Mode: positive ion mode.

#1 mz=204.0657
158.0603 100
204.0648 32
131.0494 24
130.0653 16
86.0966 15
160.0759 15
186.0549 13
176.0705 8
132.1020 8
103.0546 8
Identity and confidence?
Ion C11H10NO3+, likely [M+H]+ of C11H9NO3; structure open. Estimated probability 0.78. It comes off at 2.1 min.
Fragment ions: 204.0648: C11H10NO3+ precursor; 186.0549: C11H8NO2+; 176.0705: C10H10NO2+; 160.0759: C10H10NO+; 158.0603: C10H8NO+; 131.0494: C9H7O+; 130.0653: C9H8N+; 103.0546: C8H7+

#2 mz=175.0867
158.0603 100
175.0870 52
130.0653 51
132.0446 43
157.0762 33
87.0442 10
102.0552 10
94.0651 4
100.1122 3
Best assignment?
Composition C10H11N2O+; not identified further. May be an in-source fragment. Estimated probability 1.00. It comes off at 2.3 min.
Fragment ions: 175.0870: C10H11N2O+ precursor; 158.0603: C10H8NO+; 157.0762: C10H9N2+; 132.0446: C8H6NO+; 130.0653: C9H8N+; 94.0651: C6H8N+

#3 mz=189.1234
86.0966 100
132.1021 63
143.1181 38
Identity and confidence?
Ion C8H17N2O3+, likely [M+H]+ of C8H16N2O3; structure open. Class: Carboxylic acids and derivatives. Estimated probability 0.98. It comes off at 2.3 min.
Ranked candidates for C8H16N2O3 [M+H]+: Gly-Ile, CCC(C)C(NC(=O)CN)C(=O)O 0.16; Gly-Leu, CC(C)CC(NC(=O)CN)C(=O)O 0.12; other 0.72
Fragment ions: 143.1181: C7H15N2O+; 132.1021: C6H14NO2+; 86.0966: C5H12N+

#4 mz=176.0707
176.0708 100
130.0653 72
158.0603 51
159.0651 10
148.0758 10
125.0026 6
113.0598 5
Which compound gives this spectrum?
Ion C10H10NO2+, likely [M+H]+ of C10H9NO2; structure open. Estimated probability 0.94. It comes off at 2.3 min.
Fragment ions: 176.0708: C10H10NO2+ precursor; 158.0603: C10H8NO+; 148.0758: C9H10NO+; 130.0653: C9H8N+

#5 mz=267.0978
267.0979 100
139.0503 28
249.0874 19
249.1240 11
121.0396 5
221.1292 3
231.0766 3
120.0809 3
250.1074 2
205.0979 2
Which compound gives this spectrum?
Composition C12H15N2O5+; not identified further. May be an in-source fragment. Estimated probability 0.99. It comes off at 2.4 min.
Fragment ions: 267.0979: C12H15N2O5+ precursor; 249.0874: C12H13N2O4+; 231.0766: C12H11N2O3+; 205.0979: C11H13N2O2+; 139.0503: C6H7N2O2+; 121.0396: C6H5N2O+; 120.0809: C8H10N+

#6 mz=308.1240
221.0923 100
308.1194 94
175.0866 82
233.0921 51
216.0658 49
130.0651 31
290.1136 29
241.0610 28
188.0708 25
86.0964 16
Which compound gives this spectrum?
Ion C14H18N3O5+, likely [M+H]+ of C14H17N3O5; structure open. Class: Carboxylic acids and derivatives. Estimated probability 0.96. It comes off at 2.4 min.
Fragment ions: 290.1136: C14H16N3O4+; 241.0610: C13H9N2O3+; 233.0921: C12H13N2O3+; 221.0923: C11H13N2O3+; 216.0658: C12H10NO3+; 188.0708: C11H10NO2+; 175.0866: C10H11N2O+; 130.0651: C9H8N+; 86.0964: C5H12N+

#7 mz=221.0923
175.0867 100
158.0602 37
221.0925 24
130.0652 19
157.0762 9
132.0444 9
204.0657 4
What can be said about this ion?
Composition C11H13N2O3+; not identified further. Class: Indoles and derivatives. Estimated probability 1.00. It comes off at 2.4 min.
Fragment ions: 221.0925: C11H13N2O3+ precursor; 175.0867: C10H11N2O+; 158.0602: C10H8NO+; 157.0762: C10H9N2+; 132.0444: C8H6NO+; 130.0652: C9H8N+

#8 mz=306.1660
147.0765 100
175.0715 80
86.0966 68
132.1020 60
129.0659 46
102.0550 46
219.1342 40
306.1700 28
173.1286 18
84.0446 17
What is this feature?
Ion C12H24N3O6+, likely [M+H]+ of C12H23N3O6; structure open. Class: Polypeptides. Estimated probability 0.99. It comes off at 2.4 min.
Ranked candidates for C12H23N3O6 [M+H]+: Ser-Ser-Leu, CC(C)CC(NC(=O)C(CO)NC(=O)C(N)CO)C(=O)O 0.49; Ser-Ser-Ile, CCC(C)C(NC(=O)C(CO)NC(=O)C(N)CO)C(=O)O 0.10; other 0.41
Fragment ions: 306.1700: C12H24N3O6+ precursor; 219.1342: C9H19N2O4+; 175.0715: C6H11N2O4+; 173.1286: C8H17N2O2+; 147.0765: C5H11N2O3+; 132.1020: C6H14NO2+; 129.0659: C5H9N2O2+; 102.0550: C4H8NO2+; 86.0966: C5H12N+; 84.0446: C4H6NO+

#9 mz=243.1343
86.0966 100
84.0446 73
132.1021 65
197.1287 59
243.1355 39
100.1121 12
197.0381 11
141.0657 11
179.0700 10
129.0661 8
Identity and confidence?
Composition C11H19N2O4+; not identified further. Class: Carboxylic acids and derivatives. Estimated probability 1.00. It comes off at 2.5 min.
Fragment ions: 243.1355: C11H19N2O4+ precursor; 197.1287: C10H17N2O2+; 179.0700: C10H11O3+; 141.0657: C6H9N2O2+; 132.1021: C6H14NO2+; 129.0661: C5H9N2O2+; 100.1121: C6H14N+; 86.0966: C5H12N+; 84.0446: C4H6NO+

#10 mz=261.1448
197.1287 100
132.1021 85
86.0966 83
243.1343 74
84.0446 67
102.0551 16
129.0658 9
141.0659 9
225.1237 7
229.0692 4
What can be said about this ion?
Ion C11H21N2O5+, likely [M+H]+ of C11H20N2O5; structure open. Class: Carboxylic acids and derivatives. Estimated probability 0.97. It comes off at 2.5 min.
Ranked candidates for C11H20N2O5 [M+H]+: Glu-Leu, CC(C)CC(NC(=O)C(N)CCC(=O)O)C(=O)O 0.50; glutamylisoleucine, CCC(C)C(NC(=O)C(N)CCC(=O)O)C(=O)O 0.04; other 0.46
Fragment ions: 243.1343: C11H19N2O4+; 225.1237: C11H17N2O3+; 197.1287: C10H17N2O2+; 141.0659: C6H9N2O2+; 132.1021: C6H14NO2+; 129.0658: C5H9N2O2+; 102.0551: C4H8NO2+; 86.0966: C5H12N+; 84.0446: C4H6NO+

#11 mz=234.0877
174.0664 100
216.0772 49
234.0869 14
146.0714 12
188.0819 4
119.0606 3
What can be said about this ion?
Ion C11H12N3O3+, likely [M+H]+ of C11H11N3O3; structure open. Estimated probability 0.85. It comes off at 2.5 min.
Fragment ions: 234.0869: C11H12N3O3+ precursor; 216.0772: C11H10N3O2+; 174.0664: C9H8N3O+; 146.0714: C8H8N3+

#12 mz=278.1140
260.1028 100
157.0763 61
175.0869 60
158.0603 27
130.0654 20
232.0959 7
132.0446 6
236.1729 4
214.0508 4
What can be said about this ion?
Ion C13H16N3O4+, likely [M+H]+ of C13H15N3O4; structure open. Estimated probability 0.85. It comes off at 2.6 min.
Fragment ions: 260.1028: C13H14N3O3+; 175.0869: C10H11N2O+; 158.0603: C10H8NO+; 157.0763: C10H9N2+; 132.0446: C8H6NO+; 130.0654: C9H8N+

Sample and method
Source given for the study: environmental samples
MS platform: Q Exactive
Study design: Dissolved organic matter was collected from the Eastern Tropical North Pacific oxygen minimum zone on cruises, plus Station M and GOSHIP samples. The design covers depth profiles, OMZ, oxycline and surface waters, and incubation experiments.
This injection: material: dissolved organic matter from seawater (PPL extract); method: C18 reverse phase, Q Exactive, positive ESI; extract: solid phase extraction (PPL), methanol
Project: Lab ETNP 2017 and 2018
Repository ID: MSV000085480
